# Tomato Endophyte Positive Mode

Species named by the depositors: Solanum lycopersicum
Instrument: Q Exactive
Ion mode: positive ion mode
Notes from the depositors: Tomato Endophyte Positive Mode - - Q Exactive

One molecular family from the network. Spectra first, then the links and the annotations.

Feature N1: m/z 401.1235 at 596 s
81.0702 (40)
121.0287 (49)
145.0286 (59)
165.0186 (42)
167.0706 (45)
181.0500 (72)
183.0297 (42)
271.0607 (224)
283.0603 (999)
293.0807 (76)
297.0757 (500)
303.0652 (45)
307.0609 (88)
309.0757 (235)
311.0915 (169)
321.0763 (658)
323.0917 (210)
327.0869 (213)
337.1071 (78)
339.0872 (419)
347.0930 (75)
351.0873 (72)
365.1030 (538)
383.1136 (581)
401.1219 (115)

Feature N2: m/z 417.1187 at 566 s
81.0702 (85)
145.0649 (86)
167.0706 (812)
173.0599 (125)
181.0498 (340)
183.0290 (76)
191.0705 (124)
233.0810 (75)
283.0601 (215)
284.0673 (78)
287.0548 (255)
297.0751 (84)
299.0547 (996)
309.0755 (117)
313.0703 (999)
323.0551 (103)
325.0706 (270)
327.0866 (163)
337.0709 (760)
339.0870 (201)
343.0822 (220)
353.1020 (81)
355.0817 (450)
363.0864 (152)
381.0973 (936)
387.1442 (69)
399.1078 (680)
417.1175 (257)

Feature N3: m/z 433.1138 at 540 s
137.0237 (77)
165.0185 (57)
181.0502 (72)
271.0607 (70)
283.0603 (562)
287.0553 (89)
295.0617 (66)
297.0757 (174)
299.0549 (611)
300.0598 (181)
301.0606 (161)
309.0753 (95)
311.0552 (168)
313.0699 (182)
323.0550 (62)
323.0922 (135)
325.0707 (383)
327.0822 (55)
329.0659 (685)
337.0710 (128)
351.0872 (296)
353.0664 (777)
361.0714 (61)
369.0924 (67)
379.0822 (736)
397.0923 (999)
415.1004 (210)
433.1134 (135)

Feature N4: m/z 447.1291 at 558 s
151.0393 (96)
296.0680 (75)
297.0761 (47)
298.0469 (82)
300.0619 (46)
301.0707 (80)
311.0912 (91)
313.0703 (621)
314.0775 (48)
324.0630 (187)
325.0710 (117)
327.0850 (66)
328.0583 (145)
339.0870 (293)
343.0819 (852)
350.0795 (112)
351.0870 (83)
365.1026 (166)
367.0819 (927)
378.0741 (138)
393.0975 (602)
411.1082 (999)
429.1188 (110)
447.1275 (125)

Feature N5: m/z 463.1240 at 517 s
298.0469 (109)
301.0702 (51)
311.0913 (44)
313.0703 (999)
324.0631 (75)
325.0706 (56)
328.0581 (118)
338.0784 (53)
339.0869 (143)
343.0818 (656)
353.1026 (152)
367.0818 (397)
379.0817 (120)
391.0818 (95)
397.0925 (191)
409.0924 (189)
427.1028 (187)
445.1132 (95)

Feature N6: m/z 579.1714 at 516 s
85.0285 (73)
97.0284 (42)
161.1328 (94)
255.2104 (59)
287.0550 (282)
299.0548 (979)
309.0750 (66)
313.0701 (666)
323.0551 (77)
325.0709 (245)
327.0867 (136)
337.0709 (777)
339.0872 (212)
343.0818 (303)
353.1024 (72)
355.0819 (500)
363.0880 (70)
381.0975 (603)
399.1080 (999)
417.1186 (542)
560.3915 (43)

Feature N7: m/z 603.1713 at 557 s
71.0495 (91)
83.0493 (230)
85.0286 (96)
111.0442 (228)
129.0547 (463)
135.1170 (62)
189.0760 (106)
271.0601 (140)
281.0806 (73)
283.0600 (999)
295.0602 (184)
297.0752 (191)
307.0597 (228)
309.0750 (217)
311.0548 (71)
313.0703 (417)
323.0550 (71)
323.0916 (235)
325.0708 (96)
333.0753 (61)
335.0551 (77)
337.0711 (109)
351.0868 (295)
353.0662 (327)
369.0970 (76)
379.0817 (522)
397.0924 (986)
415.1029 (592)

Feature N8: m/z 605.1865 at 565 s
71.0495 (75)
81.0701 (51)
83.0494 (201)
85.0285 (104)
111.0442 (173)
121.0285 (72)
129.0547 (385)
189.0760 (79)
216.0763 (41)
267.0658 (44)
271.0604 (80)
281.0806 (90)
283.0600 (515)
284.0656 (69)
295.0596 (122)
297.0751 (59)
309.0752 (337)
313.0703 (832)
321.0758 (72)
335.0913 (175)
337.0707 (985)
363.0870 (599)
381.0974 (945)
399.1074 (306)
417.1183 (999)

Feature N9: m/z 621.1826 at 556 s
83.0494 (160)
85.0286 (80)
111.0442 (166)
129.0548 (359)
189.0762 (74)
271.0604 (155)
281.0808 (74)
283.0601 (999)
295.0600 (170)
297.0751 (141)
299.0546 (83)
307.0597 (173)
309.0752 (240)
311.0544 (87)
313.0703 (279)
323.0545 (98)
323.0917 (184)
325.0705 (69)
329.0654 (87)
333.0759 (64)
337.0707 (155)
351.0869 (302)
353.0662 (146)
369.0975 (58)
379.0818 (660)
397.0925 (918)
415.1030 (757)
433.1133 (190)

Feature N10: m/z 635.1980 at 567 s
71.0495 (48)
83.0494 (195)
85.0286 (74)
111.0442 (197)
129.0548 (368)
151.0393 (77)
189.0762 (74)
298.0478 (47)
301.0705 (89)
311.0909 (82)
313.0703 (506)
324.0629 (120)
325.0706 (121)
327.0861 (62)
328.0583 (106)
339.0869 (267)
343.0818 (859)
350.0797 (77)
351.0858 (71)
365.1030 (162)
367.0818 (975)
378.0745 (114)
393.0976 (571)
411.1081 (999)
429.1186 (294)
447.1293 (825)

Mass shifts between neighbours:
N5 = N4 +O (15.9949)
N10 = N4 +C8H12O5 (188.0689)
N4 = N3 +CH2 (14.0154)
N10 = N8 +CH2O (30.0115)
N3 = N2 +O (15.9951)
N9 = N8 +O (15.9960)
N8 = N7 +H2 (2.0152)
N2 = N1 +O (15.9952)
N6 = N2 +C6H10O5 (162.0527)

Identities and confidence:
N5: Putatively Isoscoparin (C22H22O11, [M+H]+): COc1cc(-c2cc(=O)c3c(O)c(C4OC(CO)C(O)C(O)C4O)c(O)cc3o2)ccc1O. Belongs to Flavonoids.
N4: The ion is C22H23O10+. (p = 1.00)
N10: Ion C30H35O15+, likely [M+H]+ of C30H34O15; structure open. Class: Flavonoids.
N3: Fragment formulas: 397.0923 C21H17O8+, 379.0822 C21H15O7+, 353.0664 C19H13O7+, 329.0659 C17H13O7+, 299.0549 C16H11O6+, 283.0603 C16H11O5+. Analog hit: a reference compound | O=C1c2c(O)cc(O)cc2OC(c2ccc(O)c(OC3OC(CO)C(O)C(O)C3O)c2)C1O | [M+H-H2O]+ | delta -15.9949 | -O. That gives C21H21O10+. The scaffold is a hypothesis.
N8: Fragment formulas: 417.1183 C21H21O9+, 381.0974 C21H17O7+, 363.0870 C21H15O6+, 337.0707 C19H13O6+, 313.0703 C17H13O6+, 283.0600 C16H11O5+. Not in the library, but it fragments like a known compound (CC1OC(Oc2cc(O)c3c(=O)cc(-c4ccc(O)cc4)oc3c2C2OC(CO)C(O)C(O)C2O)C(O)C(O)C1O) offset by +26.0157 = +C2H2. Ion C29H33O14+, neutral C29H32O14. Reads as C2H2 more (two carbons and a double bond). The formula is firmer than the structure.
N2: The ion is C21H21O9+. Class: Flavonoids. (p = 1.00) Possibly an in-source product of N8.
N9: Fragments: 415.1030 C21H19O9+, 397.0925 C21H17O8+, 283.0601 C16H11O5+. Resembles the [M+H]+ spectrum of Isovitexin 2''-O-arabinoside (O=c1cc(-c2ccc(O)cc2)oc2cc(O)c(C3OC(CO)C(O)C(O)C3OC3OCC(O)C(O)C3O)c(O)c12, m/z 565.1552); the precursor differs by +C3H4O. Formula C29H32O15, [M+H]+. Treat the relationship as a lead only.
N7: The ion is C29H31O14+. Another ion of the same compound would help confirm this.
N1: The ion is C21H21O8+. Class: Flavonoids. (p = 1.00)
N6: Fragment formulas: 399.1080 C21H19O8+, 337.0709 C19H13O6+, 313.0701 C17H13O6+, 299.0548 C16H11O6+. Ion C27H31O14+, likely [M+H]+ of C27H30O14; structure open. Class: Flavonoids. (p = 0.97)
